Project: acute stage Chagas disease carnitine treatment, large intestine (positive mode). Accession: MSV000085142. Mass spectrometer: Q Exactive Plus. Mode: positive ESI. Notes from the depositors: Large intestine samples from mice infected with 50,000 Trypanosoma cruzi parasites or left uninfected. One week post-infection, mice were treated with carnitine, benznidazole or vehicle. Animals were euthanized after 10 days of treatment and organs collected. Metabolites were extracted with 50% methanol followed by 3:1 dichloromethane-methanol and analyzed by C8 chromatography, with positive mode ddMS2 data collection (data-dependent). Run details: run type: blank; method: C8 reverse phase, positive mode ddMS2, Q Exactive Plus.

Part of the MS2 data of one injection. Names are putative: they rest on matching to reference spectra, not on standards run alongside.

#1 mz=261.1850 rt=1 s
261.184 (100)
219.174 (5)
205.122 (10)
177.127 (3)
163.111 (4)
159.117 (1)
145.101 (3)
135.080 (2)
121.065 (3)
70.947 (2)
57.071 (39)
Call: Ion C17H25O2+, likely [M+H]+ of C17H24O2; structure open.

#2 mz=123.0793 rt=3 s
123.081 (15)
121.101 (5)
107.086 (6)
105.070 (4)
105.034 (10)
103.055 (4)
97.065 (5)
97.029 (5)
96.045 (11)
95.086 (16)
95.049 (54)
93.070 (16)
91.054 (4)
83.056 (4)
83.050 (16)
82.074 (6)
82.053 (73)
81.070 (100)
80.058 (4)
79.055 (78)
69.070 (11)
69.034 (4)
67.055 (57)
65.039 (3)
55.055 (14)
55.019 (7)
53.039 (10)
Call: The ion is C8H11O+.

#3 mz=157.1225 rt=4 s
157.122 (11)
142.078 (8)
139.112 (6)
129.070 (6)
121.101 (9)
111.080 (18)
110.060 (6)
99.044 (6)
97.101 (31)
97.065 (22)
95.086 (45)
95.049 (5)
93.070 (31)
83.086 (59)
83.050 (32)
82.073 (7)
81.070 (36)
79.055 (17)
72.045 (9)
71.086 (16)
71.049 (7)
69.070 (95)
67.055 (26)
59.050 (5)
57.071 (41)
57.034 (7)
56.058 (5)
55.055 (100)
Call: Ion C9H17O2+, likely [M+H]+ of C9H16O2; structure open.
Possible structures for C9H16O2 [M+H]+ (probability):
- 0.07 Hept-trans-2-en-1-yl acetate, CCCCC=CCOC(C)=O
- 0.06 hex-2-en-1-yl propanoate, CCCC=CCOC(=O)CC
- 0.04 Delta-nonalactone, CCCCC1CCCC(=O)O1
- 0.03 Allyl hexanoate, C=CCOC(=O)CCCCC
- 0.80 not listed

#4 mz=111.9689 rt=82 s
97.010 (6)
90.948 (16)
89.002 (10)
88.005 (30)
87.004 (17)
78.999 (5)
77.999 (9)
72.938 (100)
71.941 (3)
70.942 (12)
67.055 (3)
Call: Not annotated.

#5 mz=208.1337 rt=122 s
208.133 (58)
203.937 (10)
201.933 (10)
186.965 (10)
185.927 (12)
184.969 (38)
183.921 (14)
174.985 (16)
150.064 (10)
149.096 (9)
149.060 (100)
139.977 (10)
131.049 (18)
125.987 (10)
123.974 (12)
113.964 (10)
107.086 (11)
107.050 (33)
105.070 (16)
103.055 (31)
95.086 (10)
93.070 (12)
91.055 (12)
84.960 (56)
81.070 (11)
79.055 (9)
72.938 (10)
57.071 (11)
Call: The ion is C12H18NO2+.

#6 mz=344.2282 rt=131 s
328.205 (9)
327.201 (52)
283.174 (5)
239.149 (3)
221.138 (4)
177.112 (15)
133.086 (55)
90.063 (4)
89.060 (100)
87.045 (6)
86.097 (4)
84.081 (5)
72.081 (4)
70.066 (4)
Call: [M+NH4]+ of C14H30O8: heptaethylene glycol, OCCOCCOCCOCCOCCOCCOCCO.
Possible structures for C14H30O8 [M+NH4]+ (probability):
- 0.96 heptaethylene glycol, OCCOCCOCCOCCOCCOCCOCCO
- 0.04 not listed

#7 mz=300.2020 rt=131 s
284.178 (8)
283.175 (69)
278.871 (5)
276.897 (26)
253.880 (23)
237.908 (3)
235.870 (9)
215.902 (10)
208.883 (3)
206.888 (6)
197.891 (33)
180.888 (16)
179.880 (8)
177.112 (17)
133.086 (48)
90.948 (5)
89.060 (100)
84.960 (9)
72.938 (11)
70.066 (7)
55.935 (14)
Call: [M+NH4]+ of C12H26O7: Hexaethylene glycol, OCCOCCOCCOCCOCCOCCO. Likely class: Organooxygen compounds.
Possible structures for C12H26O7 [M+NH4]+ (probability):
- 0.93 Hexaethylene glycol, OCCOCCOCCOCCOCCOCCO
- 0.07 not listed

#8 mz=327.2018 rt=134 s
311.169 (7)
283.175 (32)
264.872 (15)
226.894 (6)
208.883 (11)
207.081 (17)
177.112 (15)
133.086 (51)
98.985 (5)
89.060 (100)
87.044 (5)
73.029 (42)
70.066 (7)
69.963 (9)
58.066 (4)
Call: [M+H]+ of C14H30O8: heptaethylene glycol, OCCOCCOCCOCCOCCOCCOCCO. Likely class: Organooxygen compounds.
Possible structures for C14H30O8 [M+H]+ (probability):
- 0.95 heptaethylene glycol, OCCOCCOCCOCCOCCOCCOCCO
- 0.05 not listed

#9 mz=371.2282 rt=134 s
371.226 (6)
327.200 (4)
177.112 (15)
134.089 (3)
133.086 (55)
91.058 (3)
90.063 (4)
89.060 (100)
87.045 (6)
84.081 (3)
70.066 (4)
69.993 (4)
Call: [M+H]+ of C16H34O9: Octaethylene glycol, OCCOCCOCCOCCOCCOCCOCCOCCO. Likely class: Organooxygen compounds.
Possible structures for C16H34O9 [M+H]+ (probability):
- 0.90 Octaethylene glycol, OCCOCCOCCOCCOCCOCCOCCOCCO
- 0.10 not listed

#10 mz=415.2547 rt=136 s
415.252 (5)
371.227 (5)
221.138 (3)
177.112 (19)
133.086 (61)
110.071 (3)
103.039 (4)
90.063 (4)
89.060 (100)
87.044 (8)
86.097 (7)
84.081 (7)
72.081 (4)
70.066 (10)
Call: Formula C18H38O10, ion [M+H]+. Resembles Nonaethylene glycol (OCCOCCOCCOCCOCCOCCOCCOCCOCCO) but not peak for peak; possibly an isomer.

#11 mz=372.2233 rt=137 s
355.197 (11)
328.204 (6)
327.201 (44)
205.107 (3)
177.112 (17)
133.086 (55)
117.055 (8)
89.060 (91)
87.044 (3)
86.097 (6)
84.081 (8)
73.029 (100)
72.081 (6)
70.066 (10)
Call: Ion C15H34NO9+, likely [M+NH4]+ of C15H30O9; structure open. Likely class: Carboxylic acids and derivatives.
Possible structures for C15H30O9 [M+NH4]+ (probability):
- 0.22 O=COCCOCCOCCOCCOCCOCCOCCO (in silico)
- 0.05 O=C(O)CCOCCOCCOCCOCCOCCOCCO
- 0.73 not listed

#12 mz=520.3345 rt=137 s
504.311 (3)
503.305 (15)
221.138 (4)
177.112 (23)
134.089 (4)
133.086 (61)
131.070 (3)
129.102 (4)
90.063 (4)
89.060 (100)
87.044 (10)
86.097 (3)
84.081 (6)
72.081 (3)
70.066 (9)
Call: The ion is C22H50NO12+.

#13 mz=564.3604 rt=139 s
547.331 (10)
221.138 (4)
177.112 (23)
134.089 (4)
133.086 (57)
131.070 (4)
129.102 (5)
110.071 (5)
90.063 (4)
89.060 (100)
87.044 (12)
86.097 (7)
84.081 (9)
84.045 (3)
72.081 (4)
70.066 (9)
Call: The ion is C24H54NO13+.

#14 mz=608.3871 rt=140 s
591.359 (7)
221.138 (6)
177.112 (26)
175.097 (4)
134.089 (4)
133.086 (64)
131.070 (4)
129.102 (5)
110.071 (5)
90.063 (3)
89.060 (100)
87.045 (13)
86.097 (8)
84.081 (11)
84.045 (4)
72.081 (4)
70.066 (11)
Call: The ion is C26H58NO14+. Likely class: Organooxygen compounds.

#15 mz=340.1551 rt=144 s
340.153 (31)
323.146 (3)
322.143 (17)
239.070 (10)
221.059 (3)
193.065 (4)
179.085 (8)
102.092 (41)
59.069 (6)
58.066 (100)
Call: Level 4: C20H21NO4 | [M+H]+.

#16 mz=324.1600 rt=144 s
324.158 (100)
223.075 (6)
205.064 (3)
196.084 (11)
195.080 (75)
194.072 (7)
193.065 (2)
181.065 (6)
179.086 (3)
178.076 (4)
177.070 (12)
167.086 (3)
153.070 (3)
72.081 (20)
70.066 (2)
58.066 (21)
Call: Ion C20H22NO3+, likely [M+H]+ of C20H21NO3; structure open.

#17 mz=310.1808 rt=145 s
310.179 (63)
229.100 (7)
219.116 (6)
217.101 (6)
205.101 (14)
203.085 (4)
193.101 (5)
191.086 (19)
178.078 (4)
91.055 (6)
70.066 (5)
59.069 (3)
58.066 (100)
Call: The ion is C20H24NO2+.

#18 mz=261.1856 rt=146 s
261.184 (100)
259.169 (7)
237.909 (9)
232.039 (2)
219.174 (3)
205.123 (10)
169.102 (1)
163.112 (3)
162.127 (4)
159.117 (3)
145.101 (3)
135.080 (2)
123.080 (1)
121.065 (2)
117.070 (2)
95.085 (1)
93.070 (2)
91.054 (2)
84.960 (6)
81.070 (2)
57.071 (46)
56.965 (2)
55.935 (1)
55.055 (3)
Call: Ion C17H25O2+, likely [M+H]+ of C17H24O2; structure open.

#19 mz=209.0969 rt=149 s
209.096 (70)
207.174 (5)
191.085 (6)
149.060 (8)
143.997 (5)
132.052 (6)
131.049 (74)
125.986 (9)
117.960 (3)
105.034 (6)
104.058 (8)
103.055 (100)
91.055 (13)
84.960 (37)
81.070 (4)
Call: Ion C15H13O+, likely [M+H]+ of C15H12O; structure open.
Possible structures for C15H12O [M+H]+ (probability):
- 0.24 Chalcone, O=C(C=Cc1ccccc1)c1ccccc1
- 0.17 O=C1CC(c2ccccc2)c2ccccc21
- 0.05 3,3-diphenylprop-1-en-1-one, O=C=CC(c1ccccc1)c1ccccc1
- 0.54 not listed

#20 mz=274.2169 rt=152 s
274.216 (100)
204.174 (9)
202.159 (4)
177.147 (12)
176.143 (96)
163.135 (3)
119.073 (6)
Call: Ion C18H28NO+, likely [M+H]+ of C18H27NO; structure open.
